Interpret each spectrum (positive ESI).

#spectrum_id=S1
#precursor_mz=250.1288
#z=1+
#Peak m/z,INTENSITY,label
232.1182,100,C10H18NO5+
186.1129,76,C9H16NO3+
214.1068,54,C10H16NO4+
196.0978,49,C10H14NO3+
110.0713,48,
100.0758,32,C5H10NO+
101.0594,31,C5H9O2+
178.0858,30,C10H12NO2+
150.0907,30,C9H12NO+
136.0764,26,C8H10NO+
142.0876,25,
168.1026,25,C9H14NO2+
84.0807,24,C5H10N+
124.0757,24,C7H10NO+
156.0770,22,
97.0293,21,C5H5O2+
172.0735,17,
114.0907,17,C6H12NO+
114.0547,17,C5H8NO2+
122.0959,14,C8H12N+
154.0864,14,C8H12NO2+
83.0500,12,C5H7O+
-> C10H20NO6+; most likely C10H19NO6 as [M+H]+. No structure assigned. Estimated probability 0.95. RT 0.3 min.
Structure candidates for C10H19NO6 [M+H]+, most likely first: O=C(O)CCCCNCC(=O)C(O)C(O)CO (in silico) 6%; O=C(O)CCCCNCC1(O)OCC(O)C1O 5%; something else 89%

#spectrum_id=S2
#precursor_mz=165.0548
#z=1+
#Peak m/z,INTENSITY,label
95.0492,100,C6H7O+
123.0438,45,C7H7O2+
91.0546,42,C7H7+
119.0490,30,C8H7O+
77.0388,28,C6H5+
105.0446,13,
96.0530,10,
84.9612,9,
124.0472,8,
120.0549,7,
149.0446,5,
120.0797,5,
147.0417,4,
65.0380,3,
103.0537,3,
78.0435,3,
132.9968,2,
94.0408,2,
-> Ion formula C9H9O3+; adduct and structure open. Estimated probability 1.00. RT 0.4 min.

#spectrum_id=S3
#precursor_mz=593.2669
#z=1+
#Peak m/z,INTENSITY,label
231.1340,100,C10H19N2O4+
201.0869,96,C8H13N2O4+
344.1825,83,C15H26N3O6+
431.2138,72,C18H31N4O8+
173.0922,64,C7H13N2O3+
232.1360,20,
432.2157,17,
345.1836,14,
86.0595,13,C4H8NO+
215.1024,12,C9H15N2O4+
473.2211,11,
202.0893,11,
314.1330,8,
243.0998,8,
137.0459,5,C5H5N4O+
142.0501,5,C6H8NO3+
296.1240,4,C13H18N3O5+
174.0926,4,
227.1034,4,C10H15N2O4+
433.2192,4,
593.2633,3,precursor
225.0865,3,
-> C24H41N4O13+; most likely C24H40N4O13 as [M+H]+. No structure assigned. Estimated probability 0.93. RT 0.5 min.
Structure candidates for C24H40N4O13 [M+H]+, most likely first: CC(C)C(NC(=O)C1CC(O)CN1C(=O)C1CC(O)CN1C(=O)C(N)COC1OC(CO)C(O)C(O)C1O)C(=O)O (in silico) 14%; something else 86%

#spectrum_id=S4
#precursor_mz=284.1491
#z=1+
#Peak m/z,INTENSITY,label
121.0647,100,C8H9O+
266.1395,22,C14H20NO4+
122.0680,12,
103.0540,9,C8H7+
267.1426,6,
146.0823,5,
93.0685,5,
91.0540,5,C7H7+
110.0738,3,
215.1432,3,
128.0708,3,
116.0709,3,
82.0667,3,
156.0307,3,
146.0603,2,
96.0480,2,
117.0739,2,
99.0426,2,
-> C14H22NO5+; most likely C14H21NO5 as [M+H]+. No structure assigned. Estimated probability 0.97. RT 0.8 min.
Structure candidates for C14H21NO5 [M+H]+, most likely first: OCC1C(O)C(O)C(O)CN1CCc1ccc(O)cc1 (in silico) 14%; something else 86%

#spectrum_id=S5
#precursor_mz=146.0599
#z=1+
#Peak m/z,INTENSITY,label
118.0662,100,C8H8N+
91.0541,94,C7H7+
117.0575,84,C8H7N+•
144.0808,39,
143.0722,37,
115.0552,30,
142.0642,16,
92.0568,12,
128.0477,12,
116.0564,10,
90.0470,10,
127.0542,10,
119.0689,6,
89.0367,4,
-> Ion formula C9H8NO+; adduct and structure open. May be an in-source fragment. Estimated probability 0.98. RT 1.4 min.

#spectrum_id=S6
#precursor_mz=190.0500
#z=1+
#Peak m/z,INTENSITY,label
162.0554,100,C9H8NO2+
144.0444,91,C9H6NO+
116.0495,30,C8H6N+
163.0581,12,
89.0383,6,C7H5+
190.0511,3,precursor
145.0470,3,
-> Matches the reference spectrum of Kynurenic acid. Formula C10H7NO3, ion [M+H]+, structure O=C(O)c1cc(O)c2ccccc2n1. Could also be 1-oxo-1,2-dihydroisoquinoline-3-carboxylic acid (O=C(O)c1cc2ccccc2c(=O)[nH]1). RT 2.3 min.

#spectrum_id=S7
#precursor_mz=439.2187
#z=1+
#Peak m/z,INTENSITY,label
136.0757,100,C8H10NO+
223.1084,58,C11H15N2O3+
195.0783,26,C12H9N3+•
239.1017,26,
223.0734,15,C13H9N3O+•
137.0768,14,
86.0966,13,C5H12N+
173.1291,11,C8H17N2O2+
251.1043,10,
224.1143,9,
201.1224,9,
326.1336,6,C14H20N3O6+
87.0563,5,C3H7N2O+
215.1349,5,
119.0522,5,
183.1154,4,
222.0737,4,
70.0651,4,C4H8N+
166.0611,4,C7H8N3O2+
129.1020,4,C6H13N2O+
224.0702,4,
180.0636,4,
-> C20H31N4O7+; most likely C20H30N4O7 as [M+H]+. No structure assigned. Estimated probability 0.98. RT 2.4 min.
Structure candidates for C20H30N4O7 [M+H]+, most likely first: CC(C)CC(N)C(=O)NC(CO)C(=O)NC(Cc1ccc(O)cc1)C(=O)NCC(=O)O (in silico) 11%; CCC(C)C(N)C(=O)NC(CO)C(=O)NC(Cc1ccc(O)cc1)C(=O)NCC(=O)O (in silico) 6%; something else 83%

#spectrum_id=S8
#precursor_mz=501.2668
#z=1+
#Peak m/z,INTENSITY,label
189.0871,100,C7H13N2O4+
129.1022,80,C6H13N2O+
214.1187,71,C9H16N3O3+
157.0970,58,C7H13N2O2+
285.1912,33,C13H25N4O3+
86.0610,12,C4H8NO+
267.1818,9,C13H23N4O2+
313.1889,8,
215.1221,8,
169.0987,7,
130.1050,6,
190.0900,6,
171.0769,6,C7H11N2O3+
286.1933,5,
244.1310,5,
72.0816,5,C4H10N+
211.1444,5,C11H19N2O2+
183.1479,5,
158.0991,5,
268.1678,5,
155.0828,5,
86.0963,4,
-> C21H37N6O8+; most likely C21H36N6O8 as [M+H]+. No structure assigned. Estimated probability 0.91. RT 2.5 min.
Structure candidates for C21H36N6O8 [M+H]+, most likely first: CC(C)C(NC(=O)CN)C(=O)NCC(=O)NC(C(=O)N1CC(O)CC1C(=O)NCC(=O)O)C(C)C (in silico) 14%; something else 86%

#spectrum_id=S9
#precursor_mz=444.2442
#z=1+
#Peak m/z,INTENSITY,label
129.1019,100,C6H13N2O+
214.1188,67,C9H16N3O3+
157.0978,64,C7H13N2O2+
132.0653,33,C5H10NO3+
285.1910,30,
72.0812,16,C4H10N+
215.1227,13,
267.1793,11,
159.1143,10,
130.1051,10,
313.1828,9,
158.1001,8,
183.1488,7,C10H19N2O+
286.1914,5,C17H24N3O+
70.0648,5,C4H8N+
315.0706,5,
110.0718,5,C5H8N3+
211.1450,4,C11H19N2O2+
116.0706,4,C5H10NO2+
86.0966,4,
187.1086,3,
133.0660,3,
-> C19H34N5O7+; most likely C19H33N5O7 as [M+H]+. No structure assigned. Estimated probability 0.98. RT 2.5 min.
Structure candidates for C19H33N5O7 [M+H]+, most likely first: CC(C)C(NC(=O)CN)C(=O)NCC(=O)NC(C(=O)N1CC(O)CC1C(=O)O)C(C)C (in silico) 18%; something else 82%

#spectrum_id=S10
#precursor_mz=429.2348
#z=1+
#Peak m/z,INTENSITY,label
215.1386,100,C10H19N2O3+
70.0654,18,C4H8N+
216.1423,11,
185.0923,9,C8H13N2O3+
187.1075,9,C8H15N2O3+
169.1331,7,C9H17N2O+
213.0868,5,C9H13N2O4+
330.1653,5,C14H24N3O6+
225.1247,5,
169.0966,5,C8H13N2O2+
295.1286,5,C14H19N2O5+
116.0707,4,
72.0800,4,
229.1568,3,
143.1186,3,
212.1026,3,
86.0973,2,
-> C19H33N4O7+; most likely C19H32N4O7 as [M+H]+. No structure assigned. Estimated probability 0.95. RT 2.6 min.
Structure candidates for C19H32N4O7 [M+H]+, most likely first: CC(C)C(N)C(=O)NC(CC(=O)O)C(=O)N1CCCC1C(=O)NC(C(=O)O)C(C)C (in silico) 22%; something else 78%

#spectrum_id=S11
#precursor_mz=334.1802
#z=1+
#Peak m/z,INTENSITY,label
86.0963,100,C5H12N+
157.1338,94,C8H17N2O+
110.0715,19,C5H8N3+
133.0328,14,C5H9O2S+
149.0590,13,C9H9O2+
150.0598,12,
173.1287,12,C8H17N2O2+
129.1011,11,
158.1365,10,
116.0716,10,C5H10NO2+
111.0750,9,
105.0344,9,C7H5O+
87.1004,8,
234.1286,7,
199.1113,7,
120.0826,6,
72.0827,6,
70.0658,6,C4H8N+
195.0806,6,C6H15N2O3S+
136.0748,6,C8H10NO+
69.0730,5,
209.1015,5,
-> C14H28N3O4S+; most likely C14H27N3O4S as [M+H]+. No structure assigned. Estimated probability 0.94. RT 2.7 min.
Structure candidates for C14H27N3O4S [M+H]+, most likely first: Ala-Ile-Met, CCC(C)C(NC(=O)C(C)N)C(=O)NC(CCSC)C(=O)O 30%; Ala-Leu-Met, CSCCC(NC(=O)C(CC(C)C)NC(=O)C(C)N)C(=O)O 8%; something else 62%

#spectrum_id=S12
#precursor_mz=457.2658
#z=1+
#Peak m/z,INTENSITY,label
215.1386,100,C10H19N2O3+
86.0959,18,C5H12N+
216.1419,14,
70.0658,14,C4H8N+
129.1024,11,C6H13N2O+
116.0704,9,C5H10NO2+
181.0966,9,C9H13N2O2+
229.1528,8,
143.0800,6,
210.0885,5,
201.1267,5,C14H17O+
84.0440,5,C4H6NO+
147.0795,5,
143.1158,5,
102.0574,4,
118.0868,4,C5H12NO2+
415.2025,4,
72.0815,4,C4H10N+
110.0724,4,
120.0824,4,
158.0955,4,
128.0709,4,
-> C21H37N4O7+; most likely C21H36N4O7 as [M+H]+. No structure assigned. Estimated probability 0.94. RT 2.9 min.

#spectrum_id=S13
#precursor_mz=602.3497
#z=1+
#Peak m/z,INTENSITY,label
230.1133,100,C9H16N3O4+
185.1279,74,C9H17N2O2+
157.1336,65,C8H17N2O+
301.1506,38,
485.2727,36,C21H37N6O7+
200.1033,36,C8H14N3O3+
396.2224,33,C17H34NO9+
299.1722,33,C13H23N4O4+
268.1660,29,C13H22N3O3+
101.0713,28,C4H9N2O+
286.1752,26,
418.2282,23,C17H32N5O7+
129.1015,23,C6H13N2O+
86.0968,21,C5H12N+
212.1037,21,C9H14N3O3+
119.0812,21,C4H11N2O2+
231.1178,21,
414.2372,19,C20H34N2O7+•
195.0757,19,C9H11N2O3+
467.2570,18,
173.0909,18,
285.1905,18,C11H23N7O2+•
-> C26H48N7O9+; most likely C26H47N7O9 as [M+H]+. No structure assigned. Estimated probability 0.94. RT 3.0 min.

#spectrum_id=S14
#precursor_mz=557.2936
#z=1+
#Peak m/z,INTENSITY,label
401.2025,100,C17H29N4O7+
213.1237,65,C10H17N2O3+
213.0878,43,
326.1707,25,C15H24N3O5+
402.2049,23,
173.0921,22,C7H13N2O3+
298.1772,20,C14H24N3O4+
116.0699,18,C5H10NO2+
214.1234,18,C14H16NO+
229.1195,18,C11H13N6+
129.1021,17,C6H13N2O+
304.1487,17,C10H20N6O5+•
227.1025,15,C10H15N2O4+
70.0653,13,C4H8N+
115.0865,13,C5H11N2O+
201.1239,13,C9H17N2O3+
72.0806,12,C4H10N+
136.0742,11,C6H8N4+•
167.0811,11,C8H11N2O2+
128.0696,10,
171.0811,10,C12H11O+
209.0922,10,C10H13N2O3+
-> Ion formula C24H41N6O9+; adduct and structure open. Another ion of the same compound would help confirm this. Estimated probability 0.91. RT 3.0 min.

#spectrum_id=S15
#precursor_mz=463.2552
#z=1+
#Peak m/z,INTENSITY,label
203.1025,100,C8H15N2O4+
216.0980,77,C8H14N3O4+
105.0653,55,C3H9N2O2+
120.0804,41,C8H10N+
86.0972,29,C5H12N+
70.0656,25,C4H8N+
195.1485,24,C11H19N2O+
181.0609,23,C8H9N2O3+
189.0873,21,C7H13N2O4+
116.0723,19,
223.1443,18,C12H19N2O2+
132.1015,17,C6H14NO2+
136.0756,16,C8H10NO+
322.2123,14,C17H28N3O3+
204.1073,14,
233.1665,13,
199.0721,13,C8H11N2O4+
110.0709,12,C5H8N3+
197.1314,12,
121.0829,12,
173.0920,12,C7H13N2O3+
148.1129,11,C10H14N+
-> C23H35N4O6+; most likely C23H34N4O6 as [M+H]+. No structure assigned. Estimated probability 0.91. RT 3.1 min.
Structure candidates for C23H34N4O6 [M+H]+, most likely first: CCC(C)C(NC(=O)C(N)Cc1ccccc1)C(=O)N1CCCC1C(=O)NC(CO)C(=O)O (in silico) 7%; CC(C)CC(NC(=O)C(N)Cc1ccccc1)C(=O)N1CCCC1C(=O)NC(CO)C(=O)O (in silico) 3%; something else 90%

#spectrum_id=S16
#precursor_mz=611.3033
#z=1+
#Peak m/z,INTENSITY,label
136.0757,100,C8H10NO+
143.0814,76,C6H11N2O2+
295.1650,54,C15H23N2O4+
223.1069,54,
212.1034,41,C9H14N3O3+
299.1354,40,C12H19N4O5+
115.0862,30,C5H11N2O+
320.1239,28,C15H18N3O5+
281.1236,27,
434.2028,25,
251.1025,24,C12H15N2O4+
230.1122,21,C7H14N6O3+•
452.2170,20,C25H30N3O5+
462.1971,17,C21H28N5O7+
261.1234,16,C14H17N2O3+
137.0791,13,
157.0603,13,C6H9N2O3+
480.2099,13,C21H30N5O8+
228.0974,12,C9H14N3O4+
400.2214,11,
147.0751,11,
233.1289,11,C13H17N2O2+
-> Ion formula C27H43N6O10+; adduct and structure open. Estimated probability 0.95. RT 3.1 min.

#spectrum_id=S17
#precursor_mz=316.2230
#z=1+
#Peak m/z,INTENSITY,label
86.0966,100,C5H12N+
188.0704,85,
132.1017,58,C6H14NO2+
159.0913,55,C10H11N2+
157.1339,44,C8H17N2O+
146.0596,28,C9H8NO+
130.0661,24,C9H8N+
105.0321,23,C5H3N3+•
149.0619,21,
144.0807,20,C10H10N+
132.0790,18,
203.1385,18,C9H19N2O3+
205.0964,14,
87.1003,13,
170.0578,11,C8H10O4+•
185.1277,11,C9H17N2O2+
189.0762,10,
110.0701,9,
142.0634,9,
120.0780,7,
115.0534,7,C9H7+
145.0839,6,
-> C15H30N3O4+; most likely C15H29N3O4 as [M+H]+. No structure assigned. Estimated probability 0.96. RT 3.3 min.
Structure candidates for C15H29N3O4 [M+H]+, most likely first: Leu-Ala-Leu, CC(C)CC(N)C(=O)NC(C)C(=O)NC(CC(C)C)C(=O)O 13%; Leu-Ala-Ile, CCC(C)C(NC(=O)C(C)NC(=O)C(N)CC(C)C)C(=O)O 4%; Ile-Ala-Leu, CCC(C)C(N)C(=O)NC(C)C(=O)NC(CC(C)C)C(=O)O 4%; Ile-Ala-Ile, CCC(C)C(N)C(=O)NC(C)C(=O)NC(C(=O)O)C(C)CC 3%; something else 76%

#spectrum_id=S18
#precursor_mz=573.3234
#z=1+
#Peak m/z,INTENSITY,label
187.1075,100,C8H15N2O3+
343.1611,54,C14H23N4O6+
101.0710,30,C4H9N2O+
215.1026,25,C9H15N2O4+
341.2168,21,C15H33O8+
214.1545,17,C10H20N3O2+
228.1352,15,C10H18N3O3+
116.0703,14,C5H10NO2+
200.1375,13,
173.0925,11,C7H13N2O3+
70.0655,11,C4H8N+
189.0882,10,C8H9N6+
242.1497,10,C11H20N3O3+
456.2447,10,C20H34N5O7+
84.0438,9,C4H6NO+
188.1115,9,
120.0804,8,C8H10N+
197.1304,8,
344.1595,8,
86.0978,7,
216.1051,7,
196.1465,7,
-> C25H45N6O9+; most likely C25H44N6O9 as [M+H]+. No structure assigned. Likely class: Carboxylic acids and derivatives. Estimated probability 0.91. RT 3.4 min.
Structure candidates for C25H44N6O9 [M+H]+, most likely first: CC(C)CC(NC(=O)C(CCC(N)=O)NC(=O)C(NC(=O)C(N)CC(=O)O)C(C)C)C(=O)NC(C(=O)O)C(C)C (in silico) 7%; CCC(C)C(NC(=O)C(CCC(N)=O)NC(=O)C(NC(=O)C(N)CC(=O)O)C(C)C)C(=O)NC(C(=O)O)C(C)C (in silico) 4%; something else 89%

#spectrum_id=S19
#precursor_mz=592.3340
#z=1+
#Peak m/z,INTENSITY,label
279.1337,100,C14H19N2O4+
366.1646,20,
199.1804,17,C11H23N2O+
185.0927,17,C8H13N2O3+
157.0969,15,C7H13N2O2+
280.1380,13,
227.1749,12,C12H23N2O2+
86.0958,8,C5H12N+
70.0655,8,C4H8N+
367.1691,6,
201.1231,6,C9H17N2O3+
348.1558,6,C17H22N3O5+
254.1508,5,C12H20N3O3+
173.0920,5,C7H13N2O3+
314.2072,4,C15H28N3O4+
116.0704,4,C5H10NO2+
200.1832,4,
136.0752,4,
182.0801,4,
129.1033,4,
120.0804,3,
230.1174,3,
-> C29H46N5O8+; most likely C29H45N5O8 as [M+H]+. No structure assigned. Estimated probability 0.99. RT 3.4 min.
Structure candidates for C29H45N5O8 [M+H]+, most likely first: CCC(C)C(N)C(=O)NC(C(=O)NC(CO)C(=O)N1CCCC1C(=O)NC(Cc1ccc(O)cc1)C(=O)O)C(C)CC (in silico) 5%; CC(C)CC(N)C(=O)NC(CC(C)C)C(=O)NC(CO)C(=O)N1CCCC1C(=O)NC(Cc1ccc(O)cc1)C(=O)O (in silico) 4%; CCC(C)C(NC(=O)C(N)CC(C)C)C(=O)NC(CO)C(=O)N1CCCC1C(=O)NC(Cc1ccc(O)cc1)C(=O)O (in silico) 3%; something else 88%

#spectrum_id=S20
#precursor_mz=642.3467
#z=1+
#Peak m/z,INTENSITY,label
414.2346,100,
212.1028,88,C9H14N3O3+
283.1404,46,C12H19N4O4+
201.1238,25,C9H17N2O3+
397.2072,24,
415.2350,18,
70.0649,15,C4H8N+
317.1830,12,C13H25N4O5+
184.1082,12,C8H14N3O2+
351.2048,12,
186.0874,11,C7H12N3O3+
187.1087,11,C8H15N2O3+
238.1186,11,C11H16N3O3+
213.1075,11,
229.1227,10,C15H17O2+
325.1844,10,
284.1422,9,
167.0820,9,C8H11N2O2+
189.0855,9,
242.1506,7,C11H20N3O3+
195.0768,7,C9H11N2O3+
343.1960,7,C14H31O9+
-> C28H48N7O10+; most likely C28H47N7O10 as [M+H]+. No structure assigned. Estimated probability 0.98. RT 3.5 min.

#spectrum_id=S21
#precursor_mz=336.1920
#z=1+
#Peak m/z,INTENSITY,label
120.0804,100,C8H10N+
177.1026,37,C10H13N2O+
121.0846,12,
178.1034,4,
181.0482,4,
168.1031,3,
86.0961,3,
132.1014,3,
103.0548,2,
-> C17H26N3O4+; most likely C17H25N3O4 as [M+H]+. No structure assigned. Estimated probability 0.97. RT 3.5 min.
Structure candidates for C17H25N3O4 [M+H]+, most likely first: Gly-Phe-Leu, CC(C)CC(NC(=O)C(Cc1ccccc1)NC(=O)CN)C(=O)O 20%; Gly-Phe-Ile, CCC(C)C(NC(=O)C(Cc1ccccc1)NC(=O)CN)C(=O)O 6%; Phe-Gly-Leu, CC(C)CC(NC(=O)CNC(=O)C(N)Cc1ccccc1)C(=O)O 3%; something else 71%

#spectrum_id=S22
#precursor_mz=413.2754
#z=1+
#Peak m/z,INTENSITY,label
229.1546,100,C11H21N2O3+
70.0652,22,C4H8N+
157.1335,14,C8H17N2O+
230.1575,13,
86.0967,9,C5H12N+
120.0833,7,
116.0711,5,C5H10NO2+
185.1273,4,
183.1523,4,
156.0787,3,
158.1399,2,
231.1656,2,
143.1171,2,C7H15N2O+
171.1129,2,
132.1012,2,C6H14NO2+
-> Level 3: related to the [M+H]+ ion of diprotin A, CCC(C)C(N)C(=O)N1CCCC1C(=O)NC(C(=O)O)C(C)CC, with +C3H5NO (+71.0371 Da). That gives C20H36N4O5 ([M+H]+). The scaffold is a hypothesis. RT 3.5 min.

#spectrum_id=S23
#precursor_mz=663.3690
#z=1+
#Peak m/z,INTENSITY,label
279.1348,100,
185.1281,33,C9H17N2O2+
157.1346,21,
366.1638,20,
298.2114,19,C13H26N6O2+•
201.1248,15,
280.1357,13,
86.0971,13,C5H12N+
385.2455,12,C18H33N4O5+
185.0915,11,C8H13N2O3+
70.0651,10,C4H8N+
173.0911,10,
189.0871,9,C7H13N2O4+
157.0995,7,
136.0772,6,
230.1131,5,C9H16N3O4+
622.0251,5,
181.0955,5,
147.0785,4,
311.1717,4,C14H23N4O4+
663.3646,4,precursor
86.0604,4,C4H8NO+
-> C32H51N6O9+; most likely C32H50N6O9 as [M+H]+. No structure assigned. Estimated probability 0.93. RT 3.6 min.

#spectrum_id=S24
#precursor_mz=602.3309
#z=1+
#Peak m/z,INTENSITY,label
101.0713,100,C4H9N2O+
143.1184,97,C7H15N2O+
299.1714,91,C13H23N4O4+
171.1134,66,C8H15N2O2+
287.1422,45,
159.0915,39,C10H11N2+
187.1441,39,C9H19N2O2+
304.1674,38,
215.1391,38,C10H19N2O3+
298.1206,28,
270.1250,27,C17H18O3+•
414.2127,27,C21H28N5O4+
269.1388,21,
188.1383,21,
245.0761,20,C9H13N2O6+
84.0443,19,C4H6NO+
300.1785,18,C11H22N7O3+
86.0967,18,C5H12N+
118.0863,14,C5H12NO2+
297.1326,14,C15H21O6+
229.1523,13,
371.2250,12,C12H31N6O7+
-> C29H44N7O7+; most likely C29H43N7O7 as [M+H]+. No structure assigned. Estimated probability 0.97. RT 3.8 min.
Structure candidates for C29H43N7O7 [M+H]+, most likely first: CC(C)CC(NC(=O)CN)C(=O)NC(CCC(N)=O)C(=O)NC(Cc1c[nH]c2ccccc12)C(=O)NC(C(=O)O)C(C)C (in silico) 7%; CCC(C)C(NC(=O)CN)C(=O)NC(CCC(N)=O)C(=O)NC(Cc1c[nH]c2ccccc12)C(=O)NC(C(=O)O)C(C)C (in silico) 5%; something else 88%

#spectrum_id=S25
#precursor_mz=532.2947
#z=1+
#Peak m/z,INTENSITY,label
335.2370,100,C24H31O+
460.2518,66,C26H38NO4S+
126.0226,39,C2H8NO3S+
461.2558,34,C23H41O7S+
317.2261,31,C24H29+
336.2410,25,
227.1432,24,C16H19O+
209.1335,19,C16H17+
201.1226,18,
208.0616,15,
506.1813,15,
215.1403,15,
185.1315,13,
478.2602,13,
235.1493,12,
253.1612,11,C15H25OS+
86.0970,11,
293.1845,10,
173.1309,10,
291.2130,10,C19H31S+
119.0862,9,
183.1156,9,
-> Level 3: related to the [M+H]+ ion of a known compound, CC(CCC(=O)NCCS(=O)(=O)O)C1CCC2C3C(O)CC4CC(=O)CCC4(C)C3CC(O)C12C, with +H2O (+18.0106 Da). Ion formula C26H46NO8S+. The formula is firmer than the structure. RT 3.8 min.

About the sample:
Sample origin: Acinonyx jubatus
Acquired on: maXis
Run details: material: feces; treatment: beef-only diet; extract: 50% methanol; method: C18 UHPLC, maXis Q-TOF, positive mode
Data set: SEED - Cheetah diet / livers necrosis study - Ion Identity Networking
